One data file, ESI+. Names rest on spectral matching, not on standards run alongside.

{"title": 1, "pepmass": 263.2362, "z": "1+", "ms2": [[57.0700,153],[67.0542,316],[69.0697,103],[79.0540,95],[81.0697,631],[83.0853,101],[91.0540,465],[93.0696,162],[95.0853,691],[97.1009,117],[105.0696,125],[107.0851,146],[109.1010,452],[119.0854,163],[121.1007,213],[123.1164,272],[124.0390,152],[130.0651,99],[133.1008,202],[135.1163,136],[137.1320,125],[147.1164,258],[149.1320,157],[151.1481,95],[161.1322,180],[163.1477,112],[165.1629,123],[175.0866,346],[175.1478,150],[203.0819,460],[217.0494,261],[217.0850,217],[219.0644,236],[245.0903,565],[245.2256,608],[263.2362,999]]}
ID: The ion is C18H31O+. (p = 1.00). Retention 90 s.
Fragment ions: 57.0700 C4H9+ | 67.0542 C5H7+ loss of C13H24O | 69.0697 C5H9+ loss of C13H22O | 79.0540 C6H7+ loss of C12H24O | 81.0697 C6H9+ loss of C12H22O | 83.0853 C6H11+ loss of C12H20O | 91.0540 C7H7+ loss of C11H24O | 93.0696 C7H9+ loss of C11H22O | 95.0853 C7H11+ loss of C11H20O | 97.1009 C7H13+ loss of C11H18O | 105.0696 C8H9+ loss of C10H22O | 107.0851 C8H11+ loss of C10H20O | 109.1010 C8H13+ loss of C10H18O | 119.0854 C9H11+ loss of C9H20O | 123.1164 C9H15+ loss of C9H16O | 133.1008 C10H13+ loss of C8H18O | 135.1163 C10H15+ loss of C8H16O | 137.1320 C10H17+ loss of C8H14O | 147.1164 C11H15+ loss of C7H16O | 149.1320 C11H17+ loss of C7H14O | 151.1481 C11H19+ loss of C7H12O | 161.1322 C12H17+ loss of C6H14O | 163.1477 C12H19+ loss of C6H12O | 165.1629 C12H21+ loss of C6H10O | 175.1478 C13H19+ loss of C5H12O | 245.2256 C18H29+ loss of H2O | 263.2362 C18H31O+ precursor

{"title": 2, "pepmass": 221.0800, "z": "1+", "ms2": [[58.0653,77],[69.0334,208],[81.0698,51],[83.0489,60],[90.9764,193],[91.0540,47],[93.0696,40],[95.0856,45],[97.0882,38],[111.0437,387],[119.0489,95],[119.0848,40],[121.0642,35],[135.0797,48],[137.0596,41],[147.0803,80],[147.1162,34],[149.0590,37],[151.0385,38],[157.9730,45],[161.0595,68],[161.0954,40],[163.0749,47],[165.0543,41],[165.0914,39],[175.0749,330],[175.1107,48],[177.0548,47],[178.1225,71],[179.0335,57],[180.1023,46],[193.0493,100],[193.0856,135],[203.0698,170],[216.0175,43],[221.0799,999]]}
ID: The ion is C12H13O4+. (p = 1.00). Retention 91 s.
Fragment ions: 69.0334 C4H5O+ loss of C8H8O3 | 81.0698 C6H9+ loss of C6H4O4 | 83.0489 C5H7O+ loss of C7H6O3 | 91.0540 C7H7+ loss of C5H6O4 | 93.0696 C7H9+ loss of C5H4O4 | 111.0437 C6H7O2+ loss of C6H6O2 | 119.0489 C8H7O+ loss of C4H6O3 | 119.0848 C9H11+ loss of C3H2O4 | 121.0642 C8H9O+ loss of C4H4O3 | 135.0797 C9H11O+ loss of C3H2O3 | 137.0596 C8H9O2+ loss of C4H4O2 | 147.0803 C10H11O+ loss of C2H2O3 | 149.0590 C9H9O2+ loss of C3H4O2 | 151.0385 C8H7O3+ loss of C4H6O | 161.0595 C10H9O2+ loss of C2H4O2 | 163.0749 C10H11O2+ loss of C2H2O2 | 165.0543 C9H9O3+ loss of C3H4O | 165.0914 C10H13O2+ loss of C2O2 | 175.0749 C11H11O2+ loss of CH2O2 | 177.0548 C10H9O3+ loss of C2H4O | 179.0335 C9H7O4+ loss of C3H6 | 193.0493 C10H9O4+ loss of C2H4 | 193.0856 C11H13O3+ loss of CO | 203.0698 C12H11O3+ loss of H2O | 221.0799 C12H13O4+ precursor

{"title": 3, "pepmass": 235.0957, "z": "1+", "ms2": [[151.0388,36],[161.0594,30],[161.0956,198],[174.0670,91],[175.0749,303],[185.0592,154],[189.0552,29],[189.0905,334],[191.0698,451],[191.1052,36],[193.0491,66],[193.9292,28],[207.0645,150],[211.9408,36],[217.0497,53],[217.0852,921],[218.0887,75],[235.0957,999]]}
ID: C13H15O4+; most likely C13H14O4 as [M+H]+. No structure assigned. (p = 0.83). Retention 92 s.
Fragment ions: 161.0956 C11H13O+ loss of C2H2O3 | 175.0749 C11H11O2+ loss of C2H4O2 | 185.0592 C12H9O2+ loss of CH6O2 | 189.0905 C12H13O2+ loss of CH2O2 | 191.0698 C11H11O3+ loss of C2H4O | 193.0491 C10H9O4+ loss of C3H6 | 207.0645 C11H11O4+ loss of C2H4 | 217.0852 C13H13O3+ loss of H2O | 235.0957 C13H15O4+ precursor

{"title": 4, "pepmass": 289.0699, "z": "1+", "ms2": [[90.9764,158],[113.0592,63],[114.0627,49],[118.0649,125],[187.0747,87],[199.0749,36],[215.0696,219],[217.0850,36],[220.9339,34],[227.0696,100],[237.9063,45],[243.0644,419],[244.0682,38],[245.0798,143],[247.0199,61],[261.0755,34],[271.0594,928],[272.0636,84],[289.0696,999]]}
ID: C15H13O6+; most likely C15H12O6 as [M+H]+. No structure assigned. (p = 0.98). Retention 92 s.
Possible structures for C15H12O6 [M+H]+ (probability): Dehydroaltenusin, COc1cc(O)c2c(c1)C1=CC(=O)C(O)=CC1(C)OC2=O, p=30% | COc1cc(O)c2c(c1)C1(C=C(O)C(=O)C=C1C)OC2=O, p=12% | Alterlactone, COc1cc(O)c2c(c1)-c1cc(O)c(O)cc1COC2=O, p=7% | COc1cc(O)c2c(c1)C(=O)C1=C(C(=O)OC(C)C1)C2=O, p=3% | something else, p=48%
Fragment ions: 187.0747 C12H11O2+ loss of C3H2O4 | 215.0696 C13H11O3+ loss of C2H2O3 | 227.0696 C14H11O3+ loss of CH2O3 | 243.0644 C14H11O4+ loss of CH2O2 | 245.0798 C14H13O4+ loss of CO2 | 271.0594 C15H11O5+ loss of H2O | 289.0696 C15H13O6+ precursor

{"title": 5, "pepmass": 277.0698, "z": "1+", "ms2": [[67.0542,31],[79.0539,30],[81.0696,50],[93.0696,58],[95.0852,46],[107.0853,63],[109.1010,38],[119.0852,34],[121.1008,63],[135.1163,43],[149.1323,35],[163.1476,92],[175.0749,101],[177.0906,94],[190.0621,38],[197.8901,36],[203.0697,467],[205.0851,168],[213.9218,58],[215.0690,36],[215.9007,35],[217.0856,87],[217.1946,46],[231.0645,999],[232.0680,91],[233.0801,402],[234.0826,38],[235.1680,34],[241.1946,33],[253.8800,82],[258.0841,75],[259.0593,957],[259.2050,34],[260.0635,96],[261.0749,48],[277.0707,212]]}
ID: C14H13O6+; most likely C14H12O6 as [M+H]+. No structure assigned. (p = 0.96). Retention 93 s.
Fragment ions: 81.0696 C6H9+ loss of C8H4O6 | 93.0696 C7H9+ loss of C7H4O6 | 175.0749 C11H11O2+ loss of C3H2O4 | 177.0906 C11H13O2+ loss of C3O4 | 203.0697 C12H11O3+ loss of C2H2O3 | 205.0851 C12H13O3+ loss of C2O3 | 231.0645 C13H11O4+ loss of CH2O2 | 233.0801 C13H13O4+ loss of CO2 | 259.0593 C14H11O5+ loss of H2O | 277.0707 C14H13O6+ precursor

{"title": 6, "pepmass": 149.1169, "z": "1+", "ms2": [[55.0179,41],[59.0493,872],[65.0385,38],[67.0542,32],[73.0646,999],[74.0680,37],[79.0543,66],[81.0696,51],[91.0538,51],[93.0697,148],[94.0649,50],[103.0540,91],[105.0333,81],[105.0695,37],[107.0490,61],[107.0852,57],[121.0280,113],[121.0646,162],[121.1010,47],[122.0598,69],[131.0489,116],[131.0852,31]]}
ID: C7H17O3+; most likely C7H16O3 as [M+H]+. No structure assigned. Class: Organooxygen compounds. (p = 0.93). Retention 96 s.
Fragment ions: 55.0179 C3H3O+ loss of C4H14O2 | 59.0493 C3H7O+ loss of C4H10O2 | 73.0646 C4H9O+ loss of C3H8O2 | 79.0543 C6H7+ loss of CH10O3 | 81.0696 C6H9+ loss of CH8O3

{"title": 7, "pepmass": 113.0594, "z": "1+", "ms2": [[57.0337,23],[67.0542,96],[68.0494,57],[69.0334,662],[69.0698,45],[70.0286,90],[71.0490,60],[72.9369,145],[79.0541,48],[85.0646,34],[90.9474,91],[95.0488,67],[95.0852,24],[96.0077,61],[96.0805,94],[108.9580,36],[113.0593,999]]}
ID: The ion is C6H9O2+. (p = 1.00). Retention 96 s.
Possible structures for C6H10O3 [M+H-H2O]+ (probability): (Hydroxyethyl)methacrylate, C=C(C)C(=O)OCCO, p=14% | something else, p=86%
Fragment ions: 67.0542 C5H7+ loss of CH2O2 | 69.0334 C4H5O+ loss of C2H4O | 69.0698 C5H9+ loss of CO2 | 71.0490 C4H7O+ loss of C2H2O | 85.0646 C5H9O+ loss of CO | 95.0488 C6H7O+ loss of H2O | 113.0593 C6H9O2+ precursor

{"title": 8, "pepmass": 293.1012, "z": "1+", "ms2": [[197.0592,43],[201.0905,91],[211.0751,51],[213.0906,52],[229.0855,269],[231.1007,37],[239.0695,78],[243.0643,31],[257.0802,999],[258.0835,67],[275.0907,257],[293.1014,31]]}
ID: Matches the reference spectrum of Altenuene. Formula C15H16O6, ion [M+H]+, structure COc1cc(O)c2c(c1)C1=CC(O)C(O)CC1(C)OC2=O. Regioisomers cannot be ruled out by MS2. (Organoheterocyclic compounds > Benzopyrans). Retention 99 s.
Fragment ions: 197.0592 C13H9O2+ loss of C2H8O4 | 201.0905 C13H13O2+ loss of C2H4O4 | 211.0751 C14H11O2+ loss of CH6O4 | 213.0906 C14H13O2+ loss of CH4O4 | 229.0855 C14H13O3+ loss of CH2O2 + H2O | 231.1007 C14H15O3+ loss of CH2O3 | 239.0695 C15H11O3+ loss of 3 H2O | 257.0802 C15H13O4+ loss of 2 H2O | 275.0907 C15H15O5+ loss of H2O | 293.1014 C15H17O6+ precursor

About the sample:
Sample origin: Alternaria
Instrument: Q Exactive
Extract: ethyl acetate
Time: 3 weeks
Material: fungal culture extract
Method: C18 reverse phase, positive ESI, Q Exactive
Study: Chemical and Genetic Fungal Diversity
Tags: LCMS, ALTERNARIA
